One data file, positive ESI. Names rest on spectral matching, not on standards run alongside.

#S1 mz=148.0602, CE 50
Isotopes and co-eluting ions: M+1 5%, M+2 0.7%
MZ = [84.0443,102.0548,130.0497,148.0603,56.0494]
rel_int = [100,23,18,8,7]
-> Neutral formula C5H9NO4 ([M+H]+); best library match glutamic acid, SMILES NC(CCC(=O)O)C(=O)O. Regioisomers cannot be ruled out by MS2. tR 11.0 min.
Peak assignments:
- 148.0603 = C5H10NO4+ precursor
- 130.0497 = C5H8NO3+
- 102.0548 = C4H8NO2+
- 84.0443 = C4H6NO+
- 56.0494 = C3H6N+

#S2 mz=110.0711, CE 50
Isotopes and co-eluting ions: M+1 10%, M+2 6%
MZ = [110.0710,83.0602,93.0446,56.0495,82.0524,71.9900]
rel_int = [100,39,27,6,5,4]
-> Composition C5H8N3+; not identified further. May be an in-source fragment. tR 12.1 min.
Peak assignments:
- 110.0710 = C5H8N3+ precursor
- 93.0446 = C5H5N2+
- 83.0602 = C4H7N2+
- 56.0495 = C3H6N+

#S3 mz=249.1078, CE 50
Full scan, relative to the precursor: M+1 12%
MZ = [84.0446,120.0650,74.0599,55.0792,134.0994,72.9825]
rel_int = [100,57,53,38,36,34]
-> C9H17N2O6+; most likely C9H16N2O6 as [M+H]+. No structure assigned. Class: Carboxylic acids and derivatives. tR 11.9 min.
Peak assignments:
- 120.0650 = C4H10NO3+
- 84.0446 = C4H6NO+
- 74.0599 = C3H8NO+
Ranked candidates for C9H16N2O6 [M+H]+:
- gamma-glutamylthreonine, CC(O)C(NC(=O)CCC(N)C(=O)O)C(=O)O 10%
- Glu-Thr, CC(O)C(NC(=O)C(N)CCC(=O)O)C(=O)O 4%
- not listed 86%

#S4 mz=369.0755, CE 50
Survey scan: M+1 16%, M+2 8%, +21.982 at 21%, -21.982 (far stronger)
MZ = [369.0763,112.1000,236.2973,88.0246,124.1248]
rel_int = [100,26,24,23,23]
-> C10H22N2NaO7S2+; most likely C10H22N2O7S2 as [M+Na]+. No structure assigned. This ion alone may not settle the call. tR 11.3 min.

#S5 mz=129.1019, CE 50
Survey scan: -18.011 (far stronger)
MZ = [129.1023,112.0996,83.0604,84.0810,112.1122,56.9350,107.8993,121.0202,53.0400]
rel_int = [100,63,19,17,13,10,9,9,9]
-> Composition C6H13N2O+; not identified further. May be an in-source fragment. tR 11.0 min.
Peak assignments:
- 129.1023 = C6H13N2O+ precursor
- 84.0810 = C5H10N+
- 83.0604 = C4H7N2+

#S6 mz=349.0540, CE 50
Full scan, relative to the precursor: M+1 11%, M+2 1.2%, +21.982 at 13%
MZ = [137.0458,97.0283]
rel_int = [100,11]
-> [M+H]+, C10H13N4O8P, O=P(O)(O)OCC1OC(n2cnc3c(O)ncnc32)C(O)C1O, Inosine-5'-monophosphate [level 2]. tR 11.8 min.
Peak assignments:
- 137.0458 = C5H5N4O+ (*n1cnc2c(O)ncnc21)
- 97.0283 = C5H5O2+

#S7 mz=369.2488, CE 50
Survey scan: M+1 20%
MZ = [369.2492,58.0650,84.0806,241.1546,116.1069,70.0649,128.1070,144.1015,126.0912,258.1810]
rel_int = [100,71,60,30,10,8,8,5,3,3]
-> Ion formula probably C18H33N4O4+. tR 11.7 min.
Peak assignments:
- 369.2492 = C18H33N4O4+ precursor
- 258.1810 = C12H24N3O3+
- 241.1546 = C12H21N2O3+
- 144.1015 = C7H14NO2+
- 128.1070 = C7H14NO+
- 126.0912 = C7H12NO+
- 116.1069 = C6H14NO+
- 84.0806 = C5H10N+
- 70.0649 = C4H8N+
- 58.0650 = C3H8N+

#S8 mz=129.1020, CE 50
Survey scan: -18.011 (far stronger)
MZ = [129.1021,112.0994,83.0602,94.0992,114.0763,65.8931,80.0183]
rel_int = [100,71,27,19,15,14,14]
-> Composition C6H13N2O+; not identified further. tR 11.5 min.
Peak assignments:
- 129.1021 = C6H13N2O+ precursor
- 83.0602 = C4H7N2+
Ranked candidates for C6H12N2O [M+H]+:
- N-(3,4,5,6-tetrahydro-2H-azepin-7-yl)hydroxylamine, ONC1=NCCCCC1 11%
- CCC1=NCCCN1O 4%
- not listed 85%

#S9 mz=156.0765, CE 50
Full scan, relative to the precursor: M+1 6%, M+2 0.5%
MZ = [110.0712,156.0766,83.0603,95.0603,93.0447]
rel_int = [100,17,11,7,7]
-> histidine, C6H9N3O2, [M+H]+, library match (level 2). SMILES NC(Cc1cnc[nH]1)C(=O)O. (Organic acids and derivatives > Carboxylic acids and derivatives). tR 12.1 min.
Peak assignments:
- 156.0766 = C6H10N3O2+ precursor
- 110.0712 = C5H8N3+ histidine immonium
- 95.0603 = C5H7N2+
- 93.0447 = C5H5N2+
- 83.0603 = C4H7N2+ (*Cc1cnc[nH]1)

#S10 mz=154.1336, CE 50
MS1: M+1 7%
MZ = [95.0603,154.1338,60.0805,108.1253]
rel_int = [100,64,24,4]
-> Composition C8H16N3+; not identified further. May be an in-source fragment. tR 11.0 min.
Peak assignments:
- 154.1338 = C8H16N3+ precursor
- 95.0603 = C5H7N2+
- 60.0805 = C3H10N+

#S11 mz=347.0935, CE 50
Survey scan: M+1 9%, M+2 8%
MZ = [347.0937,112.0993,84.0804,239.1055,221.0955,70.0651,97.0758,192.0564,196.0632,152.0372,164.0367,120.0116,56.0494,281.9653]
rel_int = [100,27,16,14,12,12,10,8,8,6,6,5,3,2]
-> C10H23N2O7S2+; most likely C10H22N2O7S2 as [M+H]+. No structure assigned. Class: Diazinanes. tR 11.2 min.
Peak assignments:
- 347.0937 = C10H23N2O7S2+ precursor
- 239.1055 = C8H19N2O4S+
- 221.0955 = C8H17N2O3S+
- 196.0632 = C6H14NO4S+
- 164.0367 = C5H10NO3S+
- 152.0372 = C4H10NO3S+
- 120.0116 = C3H6NO2S+
- 97.0758 = C5H9N2+
- 84.0804 = C5H10N+
- 70.0651 = C4H8N+
- 56.0494 = C3H6N+
Ranked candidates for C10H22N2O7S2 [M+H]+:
- O=S(=O)(O)CCOCCN1CCN(CCS(=O)(=O)O)CC1 (in silico) 21%
- O=S(=O)(O)CCOS(=O)(=O)CCN1CCN(CCO)CC1 5%
- not listed 74%

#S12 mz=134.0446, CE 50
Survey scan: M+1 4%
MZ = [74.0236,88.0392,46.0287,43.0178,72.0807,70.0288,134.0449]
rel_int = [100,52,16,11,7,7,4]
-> [M+H]+, C4H7NO4, NC(CC(=O)O)C(=O)O, Aspartic acid [level 2]. tR 11.9 min.
Peak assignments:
- 134.0449 = C4H8NO4+ precursor
- 88.0392 = C3H6NO2+
- 74.0236 = C2H4NO2+
- 70.0288 = C3H4NO+
- 46.0287 = CH4NO+
- 43.0178 = C2H3O+

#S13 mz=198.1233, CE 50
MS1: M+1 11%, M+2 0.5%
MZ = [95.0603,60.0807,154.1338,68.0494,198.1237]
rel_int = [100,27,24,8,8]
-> Composition C9H16N3O2+; not identified further. Class: Carboxylic acids and derivatives. tR 11.0 min.
Peak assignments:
- 198.1237 = C9H16N3O2+ precursor
- 154.1338 = C8H16N3+
- 95.0603 = C5H7N2+
- 68.0494 = C4H6N+
- 60.0807 = C3H10N+

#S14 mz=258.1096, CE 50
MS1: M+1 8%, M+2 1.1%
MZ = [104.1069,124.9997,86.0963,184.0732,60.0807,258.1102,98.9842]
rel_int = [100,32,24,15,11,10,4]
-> Level 2: Glycero-3-phosphocholine | C8H20NO6P | [M+H]+ | C[N+](C)(C)CCOP(=O)([O-])OCC(O)CO Stereochemistry is not determined. (Glycerophospholipids). tR 10.2 min.
Peak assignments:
- 258.1102 = C8H21NO6P+ precursor
- 184.0732 = C5H15NO4P+
- 124.9997 = C2H6O4P+
- 104.1069 = C5H14NO+
- 98.9842 = H4O4P+
- 86.0963 = C5H12N+
- 60.0807 = C3H10N+

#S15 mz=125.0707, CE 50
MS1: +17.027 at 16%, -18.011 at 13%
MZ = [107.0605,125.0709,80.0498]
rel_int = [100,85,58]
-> C6H9N2O+; most likely C6H8N2O as [M+H]+. No structure assigned. tR 10.5 min.
Peak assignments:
- 125.0709 = C6H9N2O+ precursor
- 107.0605 = C6H7N2+
- 80.0498 = C5H6N+
Ranked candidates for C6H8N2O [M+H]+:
- 2,4-diaminophenol, Nc1ccc(O)c(N)c1 19%
- 4-aminopyridine-3-methanol, Nc1ccncc1CO 3%
- not listed 78%

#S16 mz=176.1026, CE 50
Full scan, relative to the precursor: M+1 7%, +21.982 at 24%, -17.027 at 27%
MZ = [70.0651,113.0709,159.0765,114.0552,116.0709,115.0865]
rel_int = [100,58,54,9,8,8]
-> Citrulline, C6H13N3O3, [M+H]+, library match (level 2). SMILES NC(=O)NCCCC(N)C(=O)O. tR 10.8 min.
Peak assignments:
- 159.0765 = C6H11N2O3+
- 116.0709 = C5H10NO2+ (*CCCC(N)C(=O)O)
- 115.0865 = C5H11N2O+
- 114.0552 = C5H8NO2+
- 113.0709 = C5H9N2O+
- 70.0651 = C4H8N+

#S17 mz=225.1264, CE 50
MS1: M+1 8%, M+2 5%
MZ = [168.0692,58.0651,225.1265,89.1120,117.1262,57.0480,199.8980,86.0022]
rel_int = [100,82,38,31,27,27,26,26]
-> Composition C8H21N2O3S+; not identified further. tR 10.8 min.
Peak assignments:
- 225.1265 = C8H21N2O3S+ precursor
- 168.0692 = C5H14NO3S+
- 58.0651 = C3H8N+

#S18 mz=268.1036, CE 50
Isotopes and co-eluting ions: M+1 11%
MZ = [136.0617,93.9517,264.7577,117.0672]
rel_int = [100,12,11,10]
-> Composition C10H14N5O4+; not identified further. tR 12.1 min.
Peak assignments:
- 136.0617 = C5H6N5+
Ranked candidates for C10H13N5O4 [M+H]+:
- 2-(hydroxymethyl)-5-(2-imino-1H-purin-9-yl)oxolane-3,4-diol, N=c1nc2c(c[nH]1)ncn2C1OC(CO)C(O)C1O 16%
- Adenosine, Nc1ncnc2c1ncn2C1OC(CO)C(O)C1O 6%
- 2-(6-aminopurin-9-yl)oxane-3,4,5-triol, Nc1ncnc2c1ncn2C1OCC(O)C(O)C1O 4%
- not listed 74%

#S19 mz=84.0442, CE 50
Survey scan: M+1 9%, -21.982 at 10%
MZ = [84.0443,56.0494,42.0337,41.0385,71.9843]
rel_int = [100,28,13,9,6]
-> Composition C4H6NO+; not identified further. May be an in-source fragment. tR 10.9 min.
Peak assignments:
- 84.0443 = C4H6NO+ precursor
- 56.0494 = C3H6N+
- 42.0337 = C2H4N+
- 41.0385 = C3H5+

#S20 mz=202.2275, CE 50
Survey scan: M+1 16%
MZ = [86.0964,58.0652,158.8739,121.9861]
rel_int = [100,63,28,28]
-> Composition C11H28N3+; not identified further. tR 11.5 min.
Peak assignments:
- 86.0964 = C5H12N+
- 58.0652 = C3H8N+
Ranked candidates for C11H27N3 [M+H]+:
- 2,6,10-Trimethyl-2,6,10-triazaundecane, CN(C)CCCN(C)CCCN(C)C 44%
- N-ethyl-n-[3-(propylamino)propyl]propane-1,3-diamine, CCCNCCCNCCCNCC 7%
- not listed 49%

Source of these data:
Organism: Homo sapiens (uninfected)
Mass spectrometer: Thermo Orbitrap Exploris 240
Time: 8 h
Health: uninfected
Material: red blood cells
Dose: 41 µM
Sample: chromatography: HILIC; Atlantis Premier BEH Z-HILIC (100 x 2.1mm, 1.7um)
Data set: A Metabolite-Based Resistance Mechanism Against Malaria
